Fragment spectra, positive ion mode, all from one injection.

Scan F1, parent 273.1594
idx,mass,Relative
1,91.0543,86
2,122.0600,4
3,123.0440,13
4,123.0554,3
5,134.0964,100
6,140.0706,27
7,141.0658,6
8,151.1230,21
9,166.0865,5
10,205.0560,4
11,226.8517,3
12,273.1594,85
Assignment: C16H21N2O2+; most likely C16H20N2O2 as [M+H]+. No structure assigned. (p = 0.86). CE 30.
Annotated peaks: 273.1594 C16H21N2O2+ (precursor); 166.0865 C9H12NO2+; 151.1230 C9H15N2+; 141.0658 C6H9N2O2+; 140.0706 C7H10NO2+; 134.0964 C9H12N+; 123.0440 C7H7O2+; 91.0543 C7H7+

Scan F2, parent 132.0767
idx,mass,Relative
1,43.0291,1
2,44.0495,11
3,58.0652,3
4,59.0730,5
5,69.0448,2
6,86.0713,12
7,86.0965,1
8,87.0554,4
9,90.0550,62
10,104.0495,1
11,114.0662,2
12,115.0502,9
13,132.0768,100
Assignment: [M+H]+, C4H9N3O2, CN(CC(=O)O)C(=N)N, Creatine [level 2] Isomers are not excluded. Belongs to Organic acids and derivatives / Carboxylic acids and derivatives. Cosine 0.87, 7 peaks. CE 30.
Annotated peaks: 132.0768 C4H10N3O2+ (precursor); 115.0502 C4H7N2O2+ (loss of NH3); 114.0662 C4H8N3O+ (loss of H2O); 90.0550 C3H8NO2+ (loss of CH2N2); 87.0554 C3H7N2O+ (loss of CH3NO); 86.0713 C3H8N3+ (loss of CH2O2); 44.0495 C2H6N+ (loss of C2H4N2O2)

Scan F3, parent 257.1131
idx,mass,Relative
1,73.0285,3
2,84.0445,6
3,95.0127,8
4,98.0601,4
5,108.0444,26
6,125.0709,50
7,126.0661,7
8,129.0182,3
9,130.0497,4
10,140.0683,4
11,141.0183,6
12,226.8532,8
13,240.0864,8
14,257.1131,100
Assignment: C11H17N2O5+; most likely C11H16N2O5 as [M+H]+. No structure assigned. (p = 0.93). CE 30.
Annotated peaks: 257.1131 C11H17N2O5+ (precursor); 240.0864 C11H14NO5+ (loss of NH3); 141.0183 C6H5O4+; 130.0497 C5H8NO3+; 129.0182 C5H5O4+; 125.0709 C6H9N2O+; 108.0444 C6H6NO+; 98.0601 C5H8NO+; 95.0127 C5H3O2+; 84.0445 C4H6NO+; 73.0285 C3H5O2+
Possible structures for C11H16N2O5 [M+H]+ (probability): 1-(beta-Ribofuranosyl)-1,4-dihydronicotinamide, NC(=O)C1=CN(C2OC(CO)C(O)C2O)C=CC1: 0.47; O=C(NC1OC(CO)C(O)C1O)C1C=CC=NC1: 0.03; other: 0.50

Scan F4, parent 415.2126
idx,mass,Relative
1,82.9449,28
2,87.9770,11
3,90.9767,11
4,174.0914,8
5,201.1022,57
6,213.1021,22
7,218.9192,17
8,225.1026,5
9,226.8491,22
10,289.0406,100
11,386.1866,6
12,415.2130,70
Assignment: Unknown. CE 30.

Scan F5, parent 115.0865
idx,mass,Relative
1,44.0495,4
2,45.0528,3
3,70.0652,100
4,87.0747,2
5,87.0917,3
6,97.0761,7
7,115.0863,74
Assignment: Composition C5H11N2O+; not identified further. Likely class: Carboxylic acids and derivatives. (p = 1.00). CE 30.
Annotated peaks: 115.0863 C5H11N2O+ (precursor); 97.0761 C5H9N2+ (loss of H2O); 70.0652 C4H8N+ (loss of CH3NO); 44.0495 C2H6N+ (loss of C3H5NO)

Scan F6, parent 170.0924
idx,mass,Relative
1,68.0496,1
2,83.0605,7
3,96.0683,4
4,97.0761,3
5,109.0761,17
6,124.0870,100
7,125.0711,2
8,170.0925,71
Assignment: Composition C7H12N3O2+; not identified further. Likely class: Carboxylic acids and derivatives. Possibly formed in the source. (p = 1.00). CE 30.
Annotated peaks: 170.0925 C7H12N3O2+ (precursor); 124.0870 C6H10N3+ (loss of CH2O2); 109.0761 C6H9N2+ (loss of CH3NO2); 83.0605 C4H7N2+ (loss of C3H5NO2)

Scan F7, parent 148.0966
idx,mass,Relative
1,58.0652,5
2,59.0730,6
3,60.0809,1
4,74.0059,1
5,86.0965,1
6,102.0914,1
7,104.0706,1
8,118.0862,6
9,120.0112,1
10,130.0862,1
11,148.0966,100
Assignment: Composition C6H14NO3+; not identified further. Likely class: Carboxylic acids and derivatives. (p = 1.00). CE 30.
Annotated peaks: 148.0966 C6H14NO3+ (precursor); 130.0862 C6H12NO2+ (loss of H2O); 118.0862 C5H12NO2+ (loss of CH2O); 104.0706 C4H10NO2+ (loss of C2H4O); 102.0914 C5H12NO+ (loss of CH2O2); 86.0965 C5H12N+ (loss of CH2O3); 60.0809 C3H10N+ (loss of C3H4O3); 58.0652 C3H8N+ (loss of C3H6O3)

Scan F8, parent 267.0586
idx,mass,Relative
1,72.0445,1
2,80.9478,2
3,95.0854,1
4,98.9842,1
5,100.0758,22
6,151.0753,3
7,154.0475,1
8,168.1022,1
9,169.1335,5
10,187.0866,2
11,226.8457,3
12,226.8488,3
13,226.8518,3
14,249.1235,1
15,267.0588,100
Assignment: C9H12N2NaO6+; most likely C9H12N2O6 as [M+Na]+. No structure assigned. Another ion of the same compound would help confirm this. (p = 0.93). CE 30.
Annotated peaks: 267.0588 C9H12N2NaO6+ (precursor); 154.0475 C5H9NNaO3+; 100.0758 C5H10NO+; 95.0854 C7H11+; 72.0445 C3H6NO+
